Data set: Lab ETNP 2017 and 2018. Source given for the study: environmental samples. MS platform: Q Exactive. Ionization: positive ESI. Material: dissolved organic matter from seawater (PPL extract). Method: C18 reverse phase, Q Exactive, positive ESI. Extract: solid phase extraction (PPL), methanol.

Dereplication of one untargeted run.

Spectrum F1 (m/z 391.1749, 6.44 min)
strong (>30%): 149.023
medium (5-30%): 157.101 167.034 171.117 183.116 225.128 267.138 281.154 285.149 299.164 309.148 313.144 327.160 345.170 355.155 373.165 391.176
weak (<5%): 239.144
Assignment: Composition C21H27O7+; not identified further.
Fragment ions: 391.176 = precursor | 373.165 = C21H25O6+ (H2O lost) | 355.155 = C21H23O5+ (2 H2O lost) | 345.170 = C20H25O5+ (CH2O2 lost) | 327.160 = C20H23O4+ (CH2O2 + H2O lost) | 313.144 = C19H21O4+ (C2H6O3 lost) | 309.148 = C20H21O3+ (CH6O4 lost) | 299.164 = C19H23O3+ (C2H4O4 lost) | 285.149 = C18H21O3+ | 281.154 = C19H21O2+ | 267.138 = C18H19O2+ | 239.144 = C17H19O+ | 225.128 = C16H17O+ | 183.116 = C14H15+ | 171.117 = C13H15+ | 167.034 = C8H7O4+ | 157.101 = C12H13+ | 149.023 = C8H5O3+

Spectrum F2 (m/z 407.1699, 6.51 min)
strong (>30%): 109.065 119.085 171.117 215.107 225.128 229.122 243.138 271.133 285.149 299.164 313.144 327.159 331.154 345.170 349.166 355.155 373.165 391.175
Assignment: Best ion formula, uncertain: C21H27O8+.
Fragment ions: 349.166 = C19H25O6+ (C2H2O2 lost) | 345.170 = C20H25O5+ (CH2O3 lost) | 331.154 = C19H23O5+ (C2H4O3 lost) | 327.159 = C20H23O4+ (CH4O4 lost) | 313.144 = C19H21O4+ (C2H6O4 lost) | 299.164 = C19H23O3+ | 285.149 = C18H21O3+ | 271.133 = C17H19O3+ | 243.138 = C16H19O2+ | 229.122 = C15H17O2+ | 225.128 = C16H17O+ | 215.107 = C14H15O2+ | 171.117 = C13H15+ | 119.085 = C9H11+ | 109.065 = C7H9O+

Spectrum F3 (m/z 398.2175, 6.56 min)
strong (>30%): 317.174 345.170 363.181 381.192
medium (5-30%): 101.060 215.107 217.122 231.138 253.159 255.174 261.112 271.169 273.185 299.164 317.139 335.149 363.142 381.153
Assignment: C20H32NO7+; most likely C20H28O7 as [M+NH4]+. No structure assigned.
Fragment ions: 381.192 = C20H29O7+ (NH3 lost) | 363.181 = C20H27O6+ (H2O + NH3 lost) | 345.170 = C20H25O5+ (2 H2O + NH3 lost) | 335.149 = C18H23O6+ (C2H9NO lost) | 317.174 = C19H25O4+ (CH7NO3 lost) | 317.139 = C18H21O5+ (C2H11NO2 lost) | 299.164 = C19H23O3+ (CH9NO4 lost) | 273.185 = C18H25O2+ | 271.169 = C18H23O2+ | 255.174 = C18H23O+ | 253.159 = C18H21O+ | 231.138 = C15H19O2+ | 217.122 = C14H17O2+ | 215.107 = C14H15O2+ | 101.060 = C5H9O2+

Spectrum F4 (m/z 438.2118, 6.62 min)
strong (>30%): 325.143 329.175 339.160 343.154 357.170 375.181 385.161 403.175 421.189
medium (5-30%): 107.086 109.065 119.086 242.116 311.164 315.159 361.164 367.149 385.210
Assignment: Composition C22H32NO8+; not identified further.
Fragment ions: 403.175 = C22H27O7+ (H2O + NH3 lost) | 385.210 = C19H31NO7+• | 375.181 = C21H27O6+ (CH5NO2 lost) | 361.164 = C20H25O6+ (C2H7NO2 lost) | 357.170 = C21H25O5+ (CH7NO3 lost) | 343.154 = C20H23O5+ (C2H9NO3 lost) | 339.160 = C21H23O4+ (CH9NO4 lost) | 329.175 = C20H25O4+ | 325.143 = C20H21O4+ | 315.159 = C19H23O4+ | 311.164 = C20H23O3+ | 119.086 = C9H11+ | 109.065 = C7H9O+ | 107.086 = C8H11+

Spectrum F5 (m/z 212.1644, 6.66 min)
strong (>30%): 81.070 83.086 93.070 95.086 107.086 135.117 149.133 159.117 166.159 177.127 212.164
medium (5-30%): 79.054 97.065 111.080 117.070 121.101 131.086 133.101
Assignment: C12H22NO2+; most likely C12H21NO2 as [M+H]+. No structure assigned.
Fragment ions: 212.164 = precursor | 177.127 = C12H17O+ (H2O + NH3 lost) | 166.159 = C11H20N+ (CH2O2 lost) | 159.117 = C12H15+ (2 H2O + NH3 lost) | 149.133 = C11H17+ (CH5NO2 lost) | 135.117 = C10H15+ (C2H7NO2 lost) | 133.101 = C10H13+ (C2H9NO2 lost) | 131.086 = C10H11+ (C2H11NO2 lost) | 121.101 = C9H13+ (C3H9NO2 lost) | 117.070 = C9H9+ (C3H13NO2 lost) | 111.080 = C7H11O+ | 107.086 = C8H11+ | 97.065 = C6H9O+ | 95.086 = C7H11+ | 93.070 = C7H9+ | 83.086 = C6H11+ | 81.070 = C6H9+ | 79.054 = C6H7+

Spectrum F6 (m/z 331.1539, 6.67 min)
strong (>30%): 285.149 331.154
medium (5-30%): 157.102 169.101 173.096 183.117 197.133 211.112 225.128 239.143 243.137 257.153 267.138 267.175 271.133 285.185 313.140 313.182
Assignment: Composition C19H23O5+; not identified further.
Fragment ions: 331.154 = precursor | 285.149 = C18H21O3+ (CH2O2 lost) | 271.133 = C17H19O3+ (C2H4O2 lost) | 267.138 = C18H19O2+ (CH2O2 + H2O lost) | 257.153 = C17H21O2+ (C2H2O3 lost) | 243.137 = C16H19O2+ (C3H4O3 lost) | 239.143 = C17H19O+ (C2H4O4 lost) | 225.128 = C16H17O+ | 211.112 = C15H15O+ | 197.133 = C15H17+ | 183.117 = C14H15+ | 173.096 = C12H13O+ | 169.101 = C13H13+ | 157.102 = C12H13+

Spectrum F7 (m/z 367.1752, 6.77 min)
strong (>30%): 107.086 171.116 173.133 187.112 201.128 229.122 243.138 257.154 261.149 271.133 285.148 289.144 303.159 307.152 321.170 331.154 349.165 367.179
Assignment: C19H27O7+; most likely C19H26O7 as [M+H]+. No structure assigned.
Fragment ions: 367.179 = precursor | 349.165 = C19H25O6+ (H2O lost) | 331.154 = C19H23O5+ (2 H2O lost) | 321.170 = C18H25O5+ (CH2O2 lost) | 303.159 = C18H23O4+ (CH2O2 + H2O lost) | 289.144 = C17H21O4+ (C2H6O3 lost) | 285.148 = C18H21O3+ (CH6O4 lost) | 271.133 = C17H19O3+ (C2H8O4 lost) | 261.149 = C16H21O3+ | 257.154 = C17H21O2+ | 243.138 = C16H19O2+ | 229.122 = C15H17O2+ | 201.128 = C14H17O+ | 187.112 = C13H15O+ | 173.133 = C13H17+ | 171.116 = C13H15+ | 107.086 = C8H11+

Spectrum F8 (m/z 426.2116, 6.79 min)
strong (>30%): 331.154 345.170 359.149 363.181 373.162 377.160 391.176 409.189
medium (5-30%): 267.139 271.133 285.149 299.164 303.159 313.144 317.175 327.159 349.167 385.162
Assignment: C21H32NO8+; most likely C21H28O8 as [M+NH4]+. No structure assigned.
Fragment ions: 391.176 = C21H27O7+ (H2O + NH3 lost) | 377.160 = C20H25O7+ (CH7NO lost) | 363.181 = C20H27O6+ (CH5NO2 lost) | 359.149 = C20H23O6+ (CH9NO2 lost) | 345.170 = C20H25O5+ (CH7NO3 lost) | 331.154 = C19H23O5+ (C2H9NO3 lost) | 327.159 = C20H23O4+ (CH9NO4 lost) | 317.175 = C19H25O4+ | 313.144 = C19H21O4+ | 303.159 = C18H23O4+ | 299.164 = C19H23O3+ | 285.149 = C18H21O3+ | 267.139 = C18H19O2+
